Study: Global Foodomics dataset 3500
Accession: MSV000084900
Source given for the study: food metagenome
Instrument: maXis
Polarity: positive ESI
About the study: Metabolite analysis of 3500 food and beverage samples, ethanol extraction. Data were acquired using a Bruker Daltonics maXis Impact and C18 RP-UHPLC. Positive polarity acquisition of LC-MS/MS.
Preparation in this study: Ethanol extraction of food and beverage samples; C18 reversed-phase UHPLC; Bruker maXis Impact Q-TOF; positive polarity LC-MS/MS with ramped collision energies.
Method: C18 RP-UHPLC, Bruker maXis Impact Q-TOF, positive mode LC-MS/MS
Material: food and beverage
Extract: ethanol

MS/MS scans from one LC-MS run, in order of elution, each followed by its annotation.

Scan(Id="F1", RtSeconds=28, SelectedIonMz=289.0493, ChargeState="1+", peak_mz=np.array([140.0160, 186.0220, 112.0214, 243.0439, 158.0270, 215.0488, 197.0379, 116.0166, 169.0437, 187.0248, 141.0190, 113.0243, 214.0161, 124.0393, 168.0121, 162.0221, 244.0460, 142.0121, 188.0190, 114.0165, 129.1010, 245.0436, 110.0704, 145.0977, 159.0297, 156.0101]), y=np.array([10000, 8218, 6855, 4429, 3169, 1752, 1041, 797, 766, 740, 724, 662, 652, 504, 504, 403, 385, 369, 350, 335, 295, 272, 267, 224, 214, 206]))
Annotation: Likely formula C10H12N2O6S ([M+H]+, ion C10H13N2O6S+). Likely class: Carboxylic acids and derivatives.
Annotated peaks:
  112.0214 C5H6NS+ loss of C5H7NO6
  116.0166 C4H6NOS+ loss of C6H7NO5
  124.0393 C6H6NO2+ loss of C4H7NO4S
  140.0160 C6H6NOS+ loss of C4H7NO5
  158.0270 C6H8NO2S+ loss of C4H5NO4
  162.0221 C5H8NO3S+ loss of C5H5NO3
  168.0121 C7H6NO2S+ loss of C3H7NO4
  169.0437 C7H9N2OS+ loss of C3H4O5
  186.0220 C7H8NO3S+ loss of C3H5NO3
  197.0379 C8H9N2O2S+ loss of C2H4O4
  214.0161 C8H8NO4S+ loss of C2H5NO2
  215.0488 C8H11N2O3S+ loss of C2H2O3
  243.0439 C9H11N2O4S+ loss of CH2O2

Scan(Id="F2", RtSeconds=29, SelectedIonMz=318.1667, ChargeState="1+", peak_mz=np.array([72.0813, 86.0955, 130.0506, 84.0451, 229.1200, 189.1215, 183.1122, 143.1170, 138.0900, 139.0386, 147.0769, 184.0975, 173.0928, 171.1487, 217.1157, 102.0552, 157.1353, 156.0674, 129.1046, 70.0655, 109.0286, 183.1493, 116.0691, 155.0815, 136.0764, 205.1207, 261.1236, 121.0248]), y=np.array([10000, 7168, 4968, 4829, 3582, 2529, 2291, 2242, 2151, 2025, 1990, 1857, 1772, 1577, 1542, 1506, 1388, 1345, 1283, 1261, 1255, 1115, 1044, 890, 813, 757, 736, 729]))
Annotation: Composition C13H24N3O6+; not identified further.
Chance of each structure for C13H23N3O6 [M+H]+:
  Glu-Val-Ala, CC(NC(=O)C(NC(=O)C(N)CCC(=O)O)C(C)C)C(=O)O, p=0.09
  gamma-Glu-Leu-Gly, CC(C)CC(NC(=O)CCC(N)C(=O)O)C(=O)NCC(=O)O, p=0.06
  Ala-Val-Glu, CC(N)C(=O)NC(C(=O)NC(CCC(=O)O)C(=O)O)C(C)C, p=0.06
  Val-Glu-Ala, CC(NC(=O)C(CCC(=O)O)NC(=O)C(N)C(C)C)C(=O)O, p=0.06
  none of these, p=0.73
Annotated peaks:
  70.0655 C4H8N+
  72.0813 C4H10N+
  84.0451 C4H6NO+
  102.0552 C4H8NO2+
  109.0286 C6H5O2+
  121.0248 C2H5N2O4+ loss of C11H19NO2
  130.0506 C5H8NO3+ loss of C8H16N2O3
  136.0764 C8H10NO+ loss of C5H14N2O5
  139.0386 C7H7O3+ loss of C6H17N3O3
  143.1170 C7H15N2O+ loss of C6H9NO5
  147.0769 C5H11N2O3+ loss of C8H13NO3
  155.0815 C7H11N2O2+ loss of C6H13NO4
  156.0674 C10H8N2+•
  171.1487 C9H19N2O+ loss of C4H5NO5
  173.0928 C7H13N2O3+ loss of C6H11NO3
  183.1122 C9H15N2O2+ loss of C4H9NO4
  183.1493 C10H19N2O+ loss of C3H5NO5
  184.0975 C9H14NO3+ loss of C4H10N2O3

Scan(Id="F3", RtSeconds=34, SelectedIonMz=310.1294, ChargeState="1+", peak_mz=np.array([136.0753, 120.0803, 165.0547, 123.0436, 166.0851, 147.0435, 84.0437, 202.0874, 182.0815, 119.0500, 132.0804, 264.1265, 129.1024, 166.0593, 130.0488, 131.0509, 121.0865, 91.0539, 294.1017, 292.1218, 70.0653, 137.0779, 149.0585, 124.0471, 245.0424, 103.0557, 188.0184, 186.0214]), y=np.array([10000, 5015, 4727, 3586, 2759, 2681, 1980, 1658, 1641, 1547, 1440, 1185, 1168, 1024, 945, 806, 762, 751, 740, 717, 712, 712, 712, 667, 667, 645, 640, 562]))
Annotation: Composition C15H20NO6+; not identified further. Likely class: Carboxylic acids and derivatives.
Chance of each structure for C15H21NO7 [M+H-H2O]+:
  O=CC(NC(Cc1ccccc1)C(=O)O)C(O)C(O)C(O)CO, p=0.27
  none of these, p=0.73
Annotated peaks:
  70.0653 C4H8N+
  84.0437 C4H6NO+
  91.0539 C7H7+
  119.0500 C8H7O+ loss of C7H13NO5
  120.0803 C8H10N+ loss of C7H10O6
  123.0436 C7H7O2+ loss of C8H13NO4
  132.0804 C9H10N+ loss of C6H10O6
  136.0753 C8H10NO+ loss of C7H10O5
  147.0435 C9H7O2+ loss of C6H13NO4
  165.0547 C9H9O3+ loss of C6H11NO3
  182.0815 C9H12NO3+ loss of C6H8O3
  188.0184 C6H6NO6+ loss of C9H14
  202.0874 C12H12NO2+ loss of C3H8O4

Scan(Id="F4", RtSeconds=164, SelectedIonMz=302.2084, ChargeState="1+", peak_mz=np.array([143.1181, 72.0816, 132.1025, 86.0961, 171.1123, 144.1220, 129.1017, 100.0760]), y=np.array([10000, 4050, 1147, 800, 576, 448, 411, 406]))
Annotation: Likely formula C14H27N3O4 ([M+H]+, ion C14H28N3O4+).
Chance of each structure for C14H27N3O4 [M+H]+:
  Ala-Val-Ile, CCC(C)C(NC(=O)C(NC(=O)C(C)N)C(C)C)C(=O)O, p=0.18
  Ala-Val-Leu, CC(C)CC(NC(=O)C(NC(=O)C(C)N)C(C)C)C(=O)O, p=0.12
  none of these, p=0.70
Annotated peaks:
  72.0816 C4H10N+
  86.0961 C5H12N+
  100.0760 C5H10NO+
  129.1017 C6H13N2O+ loss of C8H15NO3
  132.1025 C6H14NO2+ loss of C8H14N2O2
  143.1181 C7H15N2O+ loss of C7H13NO3
  171.1123 C8H15N2O2+ loss of C6H13NO2

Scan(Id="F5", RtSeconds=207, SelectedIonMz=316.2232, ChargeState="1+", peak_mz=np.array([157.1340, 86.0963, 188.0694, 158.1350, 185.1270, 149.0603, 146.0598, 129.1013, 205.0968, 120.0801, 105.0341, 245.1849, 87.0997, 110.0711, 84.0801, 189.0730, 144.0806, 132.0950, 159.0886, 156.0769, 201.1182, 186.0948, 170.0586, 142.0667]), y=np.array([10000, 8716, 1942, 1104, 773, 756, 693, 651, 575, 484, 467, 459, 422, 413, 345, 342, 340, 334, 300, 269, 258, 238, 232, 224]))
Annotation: Likely formula C15H29N3O4 ([M+H]+, ion C15H30N3O4+).
Chance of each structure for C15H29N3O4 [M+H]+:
  Leu-Ala-Leu, CC(C)CC(N)C(=O)NC(C)C(=O)NC(CC(C)C)C(=O)O, p=0.13
  Leu-Ala-Ile, CCC(C)C(NC(=O)C(C)NC(=O)C(N)CC(C)C)C(=O)O, p=0.04
  Ile-Ala-Leu, CCC(C)C(N)C(=O)NC(C)C(=O)NC(CC(C)C)C(=O)O, p=0.04
  Ile-Ala-Ile, CCC(C)C(N)C(=O)NC(C)C(=O)NC(C(=O)O)C(C)CC, p=0.03
  none of these, p=0.76
Annotated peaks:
  86.0963 C5H12N+
  105.0341 C7H5O+
  110.0711 C5H8N3+
  120.0801 C8H10N+ loss of C7H20N2O4
  129.1013 C6H13N2O+ loss of C9H17NO3
  146.0598 C9H8NO+ loss of C6H22N2O3
  149.0603 C9H9O2+ loss of C6H21N3O2
  157.1340 C8H17N2O+ loss of C7H13NO3

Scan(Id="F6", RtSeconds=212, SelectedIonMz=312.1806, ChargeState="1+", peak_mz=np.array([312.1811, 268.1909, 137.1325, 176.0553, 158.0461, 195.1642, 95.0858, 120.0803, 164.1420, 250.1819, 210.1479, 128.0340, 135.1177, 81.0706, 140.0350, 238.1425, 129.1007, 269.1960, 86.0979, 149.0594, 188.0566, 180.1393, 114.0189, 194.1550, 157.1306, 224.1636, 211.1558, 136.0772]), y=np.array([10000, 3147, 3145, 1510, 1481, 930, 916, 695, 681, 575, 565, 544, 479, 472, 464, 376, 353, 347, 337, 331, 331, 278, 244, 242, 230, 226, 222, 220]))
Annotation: Composition C16H26NO5+; not identified further.
Annotated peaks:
  81.0706 C6H9+
  95.0858 C7H11+
  114.0189 C4H4NO3+ loss of C12H22O2
  120.0803 C8H10N+ loss of C8H16O5
  128.0340 C5H6NO3+ loss of C11H20O2
  135.1177 C10H15+ loss of C6H11NO5
  137.1325 C10H17+ loss of C6H9NO5
  140.0350 C6H6NO3+ loss of C10H20O2
  149.0594 C9H9O2+ loss of C7H17NO3
  176.0553 C6H10NO5+ loss of C10H16
  180.1393 C11H18NO+ loss of C5H8O4
  194.1550 C12H20NO+ loss of C4H6O4
  268.1909 C15H26NO3+ loss of CO2
  312.1811 C16H26NO5+ (precursor)

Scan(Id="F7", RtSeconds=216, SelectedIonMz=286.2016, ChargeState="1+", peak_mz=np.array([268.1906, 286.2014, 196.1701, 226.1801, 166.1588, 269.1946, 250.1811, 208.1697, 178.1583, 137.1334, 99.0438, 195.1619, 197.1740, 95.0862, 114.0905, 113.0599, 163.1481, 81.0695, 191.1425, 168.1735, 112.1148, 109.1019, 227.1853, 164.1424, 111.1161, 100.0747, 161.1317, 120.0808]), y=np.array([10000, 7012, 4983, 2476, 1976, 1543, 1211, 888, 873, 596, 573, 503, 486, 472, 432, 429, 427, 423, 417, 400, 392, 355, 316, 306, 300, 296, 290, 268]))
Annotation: Composition C15H28NO4+; not identified further.
Annotated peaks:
  81.0695 C6H9+
  95.0862 C7H11+ loss of C8H17NO4
  99.0438 C5H7O2+ loss of C10H21NO2
  113.0599 C6H9O2+ loss of C9H19NO2
  114.0905 C6H12NO+ loss of C9H16O3
  137.1334 C10H17+ loss of C5H11NO4
  163.1481 C12H19+ loss of C3H9NO4
  166.1588 C11H20N+ loss of C4H8O4
  178.1583 C12H20N+ loss of C3H8O4
  191.1425 C13H19O+ loss of C2H9NO3
  196.1701 C12H22NO+ loss of C3H6O3
  208.1697 C13H22NO+ loss of C2H6O3
  226.1801 C13H24NO2+ loss of C2H4O2
  250.1811 C15H24NO2+ loss of 2 H2O
  268.1906 C15H26NO3+ loss of H2O
  286.2014 C15H28NO4+ (precursor)

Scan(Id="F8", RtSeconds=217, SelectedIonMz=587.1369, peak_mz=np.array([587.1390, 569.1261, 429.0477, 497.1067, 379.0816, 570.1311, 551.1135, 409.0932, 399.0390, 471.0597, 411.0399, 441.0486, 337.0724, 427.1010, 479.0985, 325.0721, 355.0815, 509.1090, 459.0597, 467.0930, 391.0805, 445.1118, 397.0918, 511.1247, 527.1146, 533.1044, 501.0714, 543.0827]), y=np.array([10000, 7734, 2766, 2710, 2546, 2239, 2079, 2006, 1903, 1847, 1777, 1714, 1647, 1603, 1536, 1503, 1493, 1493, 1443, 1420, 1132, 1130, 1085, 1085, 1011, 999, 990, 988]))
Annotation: No annotation.

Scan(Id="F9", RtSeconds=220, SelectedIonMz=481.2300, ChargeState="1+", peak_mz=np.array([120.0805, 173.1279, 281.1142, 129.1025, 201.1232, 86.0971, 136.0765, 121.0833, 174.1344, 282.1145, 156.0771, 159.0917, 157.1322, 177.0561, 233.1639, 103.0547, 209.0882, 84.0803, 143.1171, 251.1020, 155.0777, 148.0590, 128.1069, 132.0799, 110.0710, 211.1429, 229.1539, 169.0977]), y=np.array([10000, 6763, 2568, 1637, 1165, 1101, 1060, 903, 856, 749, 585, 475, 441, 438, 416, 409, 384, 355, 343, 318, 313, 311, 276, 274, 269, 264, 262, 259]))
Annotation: Likely formula C22H32N4O8 ([M+H]+, ion C22H33N4O8+).
Chance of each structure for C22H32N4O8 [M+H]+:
  CC(C)CC(NC(=O)C(N)CO)C(=O)NC(Cc1ccccc1)C(=O)NC(CC(=O)O)C(=O)O (in silico), p=0.15
  CCC(C)C(NC(=O)C(N)CO)C(=O)NC(Cc1ccccc1)C(=O)NC(CC(=O)O)C(=O)O (in silico), p=0.06
  none of these, p=0.79
Annotated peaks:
  86.0971 C5H12N+
  103.0547 C8H7+
  120.0805 C8H10N+
  129.1025 C6H13N2O+
  136.0765 C8H10NO+
  156.0771 C6H10N3O2+
  159.0917 C10H11N2+
  173.1279 C8H17N2O2+
  201.1232 C9H17N2O3+
  281.1142 C13H17N2O5+

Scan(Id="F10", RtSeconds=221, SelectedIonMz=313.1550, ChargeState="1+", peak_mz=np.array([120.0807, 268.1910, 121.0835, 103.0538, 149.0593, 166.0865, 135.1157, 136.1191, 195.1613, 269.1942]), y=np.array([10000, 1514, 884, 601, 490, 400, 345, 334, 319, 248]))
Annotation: [M+H]+ of C18H20N2O3: Phe-Phe, NC(Cc1ccccc1)C(=O)NC(Cc1ccccc1)C(=O)O, or an isomer much like it.
Chance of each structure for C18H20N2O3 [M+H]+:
  Phe-Phe, NC(Cc1ccccc1)C(=O)NC(Cc1ccccc1)C(=O)O, p=0.93
  none of these, p=0.07
Annotated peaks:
  103.0538 C8H7+
  120.0807 C8H10N+ loss of C10H11NO3
  149.0593 C9H9O2+ loss of C9H12N2O

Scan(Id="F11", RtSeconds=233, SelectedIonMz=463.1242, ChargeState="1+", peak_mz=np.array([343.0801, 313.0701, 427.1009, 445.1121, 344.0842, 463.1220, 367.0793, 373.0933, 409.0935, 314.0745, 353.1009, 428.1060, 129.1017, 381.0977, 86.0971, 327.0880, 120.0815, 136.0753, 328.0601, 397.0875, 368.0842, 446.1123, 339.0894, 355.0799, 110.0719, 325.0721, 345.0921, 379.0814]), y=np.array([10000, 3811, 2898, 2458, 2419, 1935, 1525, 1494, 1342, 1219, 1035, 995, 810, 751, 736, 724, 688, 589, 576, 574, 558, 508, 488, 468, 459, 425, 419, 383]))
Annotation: Composition C22H23O11+; not identified further.
Annotated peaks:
  313.0701 C17H13O6+ loss of C5H10O5
  325.0721 C18H13O6+ loss of C4H10O5
  343.0801 C18H15O7+ loss of C4H8O4
  353.1009 C20H17O6+ loss of C2H6O5
  373.0933 C19H17O8+ loss of C3H6O3
  381.0977 C21H17O7+ loss of CH6O4
  409.0935 C22H17O8+ loss of 3 H2O
  445.1121 C22H21O10+ loss of H2O
  463.1220 C22H23O11+ (precursor)

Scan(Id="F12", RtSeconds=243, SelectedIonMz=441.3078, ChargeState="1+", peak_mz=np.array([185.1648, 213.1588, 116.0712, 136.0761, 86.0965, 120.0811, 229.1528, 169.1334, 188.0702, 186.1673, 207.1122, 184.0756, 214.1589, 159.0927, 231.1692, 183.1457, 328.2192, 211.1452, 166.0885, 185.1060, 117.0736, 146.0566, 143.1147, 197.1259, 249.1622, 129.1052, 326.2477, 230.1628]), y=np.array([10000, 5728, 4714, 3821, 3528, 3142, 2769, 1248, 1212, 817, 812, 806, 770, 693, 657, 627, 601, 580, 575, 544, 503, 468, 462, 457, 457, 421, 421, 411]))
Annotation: Likely formula C22H40N4O5 ([M+H]+, ion C22H41N4O5+).
Annotated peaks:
  86.0965 C5H12N+
  116.0712 C5H10NO2+
  120.0811 C8H10N+
  136.0761 C8H10NO+
  146.0566 C4H8N3O3+
  159.0927 C10H11N2+
  169.1334 C9H17N2O+
  184.0756 C12H10NO+
  185.1648 C10H21N2O+
  188.0702 C11H10NO2+
  207.1122 C11H15N2O2+
  211.1452 C11H19N2O2+
  214.1589 C15H20N+
